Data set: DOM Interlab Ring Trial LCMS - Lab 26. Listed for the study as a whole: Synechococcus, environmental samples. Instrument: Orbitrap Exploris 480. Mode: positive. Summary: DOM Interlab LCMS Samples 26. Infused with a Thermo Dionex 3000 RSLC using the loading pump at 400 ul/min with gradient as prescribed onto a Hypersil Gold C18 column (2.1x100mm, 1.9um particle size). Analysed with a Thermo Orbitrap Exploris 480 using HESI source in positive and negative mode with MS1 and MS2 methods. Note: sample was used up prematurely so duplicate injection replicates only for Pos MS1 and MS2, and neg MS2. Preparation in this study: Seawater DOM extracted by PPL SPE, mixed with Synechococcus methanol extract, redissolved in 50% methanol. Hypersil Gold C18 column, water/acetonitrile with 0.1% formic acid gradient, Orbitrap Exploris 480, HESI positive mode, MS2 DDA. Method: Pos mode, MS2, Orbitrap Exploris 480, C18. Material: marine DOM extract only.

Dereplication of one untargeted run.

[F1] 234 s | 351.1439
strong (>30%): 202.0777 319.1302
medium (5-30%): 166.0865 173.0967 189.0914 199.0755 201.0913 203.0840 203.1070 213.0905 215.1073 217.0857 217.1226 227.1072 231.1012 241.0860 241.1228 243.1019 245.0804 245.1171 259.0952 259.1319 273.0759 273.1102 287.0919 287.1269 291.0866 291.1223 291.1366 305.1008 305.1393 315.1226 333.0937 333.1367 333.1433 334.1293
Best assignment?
C18H23O7+; most likely C18H22O7 as [M+H]+. No structure assigned.
Peak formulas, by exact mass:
315.1226 C18H19O5+ (loss of 2 H2O)
305.1393 C17H21O5+ (loss of CH2O2)
291.1223 C16H19O5+ (loss of C2H4O2)
291.0866 C15H15O6+ (loss of C3H8O)
287.1269 C17H19O4+ (loss of CH2O2 + H2O)
287.0919 C16H15O5+ (loss of C2H8O2)
273.0759 C15H13O5+ (loss of C3H10O2)
259.1319 C16H19O3+ (loss of C2H4O4)
245.1171 C15H17O3+
245.0804 C14H13O4+
243.1019 C15H15O3+
241.1228 C16H17O2+
241.0860 C15H13O3+
231.1012 C14H15O3+
227.1072 C15H15O2+
217.1226 C14H17O2+
217.0857 C13H13O3+
215.1073 C14H15O2+
213.0905 C14H13O2+
203.1070 C13H15O2+
201.0913 C13H13O2+
199.0755 C13H11O2+
189.0914 C12H13O2+
173.0967 C12H13O+

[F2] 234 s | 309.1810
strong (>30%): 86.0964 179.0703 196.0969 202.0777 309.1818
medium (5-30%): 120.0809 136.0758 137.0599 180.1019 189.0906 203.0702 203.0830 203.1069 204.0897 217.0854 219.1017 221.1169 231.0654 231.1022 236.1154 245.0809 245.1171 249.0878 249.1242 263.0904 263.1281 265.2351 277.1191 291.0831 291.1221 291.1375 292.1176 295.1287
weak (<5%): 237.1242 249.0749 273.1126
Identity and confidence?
C16H25N2O4+; most likely C16H24N2O4 as [M+H]+. No structure assigned. Likely class: Carboxylic acids and derivatives.
Candidates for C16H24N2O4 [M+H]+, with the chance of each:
COC(=O)C(Cc1ccc(O)cc1)NC(=O)C(N)CC(C)C: 0.18
none of these: 0.82
Peak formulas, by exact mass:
309.1818 precursor
263.1281 C15H19O4+ (loss of CH6N2)
249.1242 C13H17N2O3+ (loss of C3H8O)
245.1171 C15H17O3+ (loss of CH8N2O)
237.1242 C12H17N2O3+ (loss of C4H8O)
236.1154 C12H16N2O3+•
231.1022 C14H15O3+ (loss of C2H10N2O)
221.1169 C13H17O3+ (loss of C3H8N2O)
219.1017 C13H15O3+ (loss of C3H10N2O)
217.0854 C13H13O3+ (loss of C3H12N2O)
203.1069 C13H15O2+
196.0969 C10H14NO3+
189.0906 C12H13O2+
180.1019 C10H14NO2+
179.0703 C10H11O3+
137.0599 C8H9O2+
136.0758 C8H10NO+
120.0809 C8H10N+
86.0964 C5H12N+

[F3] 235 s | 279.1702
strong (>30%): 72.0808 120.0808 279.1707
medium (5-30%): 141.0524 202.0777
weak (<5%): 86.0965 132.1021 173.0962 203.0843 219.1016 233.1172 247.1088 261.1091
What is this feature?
C15H23N2O3+; most likely C15H22N2O3 as [M+H]+. No structure assigned. Likely class: Carboxylic acids and derivatives.
Peak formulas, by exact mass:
279.1707 precursor
233.1172 C14H17O3+ (loss of CH6N2)
219.1016 C13H15O3+ (loss of C2H8N2)
120.0808 C8H10N+
72.0808 C4H10N+

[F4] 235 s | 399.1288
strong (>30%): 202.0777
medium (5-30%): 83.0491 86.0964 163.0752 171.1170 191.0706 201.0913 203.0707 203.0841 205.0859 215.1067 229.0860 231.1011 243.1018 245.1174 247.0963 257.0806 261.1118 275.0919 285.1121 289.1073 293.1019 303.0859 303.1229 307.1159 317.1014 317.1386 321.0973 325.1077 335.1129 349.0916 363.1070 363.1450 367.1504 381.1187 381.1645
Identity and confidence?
Best ion formula, uncertain: C18H23O10+.
Peak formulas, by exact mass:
381.1187 C18H21O9+ (loss of H2O)
363.1070 C18H19O8+ (loss of 2 H2O)
349.0916 C17H17O8+ (loss of CH6O2)
335.1129 C17H19O7+ (loss of CH2O2 + H2O)
321.0973 C16H17O7+ (loss of C2H6O3)
317.1014 C17H17O6+ (loss of CH6O4)
303.1229 C17H19O5+ (loss of CH4O5)
303.0859 C16H15O6+ (loss of C2H8O4)
293.1019 C15H17O6+
289.1073 C16H17O5+
285.1121 C17H17O4+
275.0919 C15H15O5+
261.1118 C15H17O4+
257.0806 C15H13O4+
247.0963 C14H15O4+
245.1174 C15H17O3+
243.1018 C15H15O3+
231.1011 C14H15O3+
229.0860 C14H13O3+
215.1067 C14H15O2+
201.0913 C13H13O2+
191.0706 C11H11O3+
171.1170 C13H15+
163.0752 C10H11O2+
83.0491 C5H7O+

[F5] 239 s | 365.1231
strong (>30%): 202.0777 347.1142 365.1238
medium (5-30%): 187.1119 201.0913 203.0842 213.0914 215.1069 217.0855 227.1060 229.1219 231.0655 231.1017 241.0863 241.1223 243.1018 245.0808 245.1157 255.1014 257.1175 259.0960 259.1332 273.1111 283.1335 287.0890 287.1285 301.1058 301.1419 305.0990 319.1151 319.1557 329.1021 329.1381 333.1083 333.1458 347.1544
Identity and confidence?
Ion formula C18H21O8+; adduct and structure open.
Peak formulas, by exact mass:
365.1238 precursor
329.1021 C18H17O6+ (loss of 2 H2O)
287.1285 C17H19O4+ (loss of CH2O4)
259.1332 C16H19O3+
259.0960 C15H15O4+
257.1175 C16H17O3+
255.1014 C16H15O3+
245.0808 C14H13O4+
243.1018 C15H15O3+
241.1223 C16H17O2+
241.0863 C15H13O3+
231.1017 C14H15O3+
231.0655 C13H11O4+
229.1219 C15H17O2+
227.1060 C15H15O2+
217.0855 C13H13O3+
215.1069 C14H15O2+
213.0914 C14H13O2+
201.0913 C13H13O2+
187.1119 C13H15O+

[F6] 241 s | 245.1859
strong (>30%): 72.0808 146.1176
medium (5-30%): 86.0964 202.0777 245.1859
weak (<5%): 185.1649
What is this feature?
C12H25N2O3+; most likely C12H24N2O3 as [M+H]+. No structure assigned. Likely class: Carboxylic acids and derivatives.
Candidates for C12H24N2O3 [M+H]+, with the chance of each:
COC(=O)C(CC(C)C)NC(=O)C(N)C(C)C: 0.19
none of these: 0.81
Peak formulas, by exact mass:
245.1859 precursor
146.1176 C7H16NO2+ (loss of C5H9NO)
86.0964 C5H12N+
72.0808 C4H10N+

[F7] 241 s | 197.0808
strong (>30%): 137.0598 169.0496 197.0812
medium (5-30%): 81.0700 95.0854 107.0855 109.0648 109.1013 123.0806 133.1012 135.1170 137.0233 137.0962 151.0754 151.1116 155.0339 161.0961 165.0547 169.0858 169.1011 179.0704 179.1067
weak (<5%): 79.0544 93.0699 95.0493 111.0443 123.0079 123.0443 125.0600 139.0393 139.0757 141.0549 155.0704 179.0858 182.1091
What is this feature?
Ion formula C10H13O4+; adduct and structure open.
Peak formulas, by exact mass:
197.0812 precursor
179.0704 C10H11O3+ (loss of H2O)
169.0858 C9H13O3+ (loss of CO)
169.0496 C8H9O4+ (loss of C2H4)
165.0547 C9H9O3+ (loss of CH4O)
155.0704 C8H11O3+ (loss of C2H2O)
155.0339 C7H7O4+ (loss of C3H6)
151.0754 C9H11O2+ (loss of CH2O2)
139.0393 C7H7O3+ (loss of C3H6O)
137.0598 C8H9O2+ (loss of C2H4O2)
137.0233 C7H5O3+ (loss of C3H8O)
111.0443 C6H7O2+ (loss of C4H6O2)
109.1013 C8H13+ (loss of C2O4)
109.0648 C7H9O+ (loss of C3H4O3)
107.0855 C8H11+ (loss of C2H2O4)
95.0854 C7H11+
95.0493 C6H7O+
93.0699 C7H9+
81.0700 C6H9+

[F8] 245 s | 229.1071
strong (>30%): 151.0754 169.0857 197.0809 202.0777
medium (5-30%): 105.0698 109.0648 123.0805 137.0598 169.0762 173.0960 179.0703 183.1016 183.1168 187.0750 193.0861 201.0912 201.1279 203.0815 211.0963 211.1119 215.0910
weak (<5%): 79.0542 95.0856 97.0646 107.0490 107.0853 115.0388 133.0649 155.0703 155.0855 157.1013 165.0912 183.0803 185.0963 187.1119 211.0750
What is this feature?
C11H17O5+; most likely C11H16O5 as [M+H]+. No structure assigned.
Peak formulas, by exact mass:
215.0910 C10H15O5+ (loss of CH2)
211.0963 C11H15O4+ (loss of H2O)
197.0809 C10H13O4+ (loss of CH4O)
193.0861 C11H13O3+ (loss of 2 H2O)
183.1016 C10H15O3+ (loss of CH2O2)
179.0703 C10H11O3+ (loss of CH6O2)
169.0857 C9H13O3+ (loss of C2H4O2)
165.0912 C10H13O2+ (loss of CH2O2 + H2O)
155.0703 C8H11O3+ (loss of C3H6O2)
151.0754 C9H11O2+ (loss of C2H6O3)
137.0598 C8H9O2+ (loss of C3H8O3)
115.0388 C5H7O3+
109.0648 C7H9O+
107.0490 C7H7O+
105.0698 C8H9+
97.0646 C6H9O+
79.0542 C6H7+
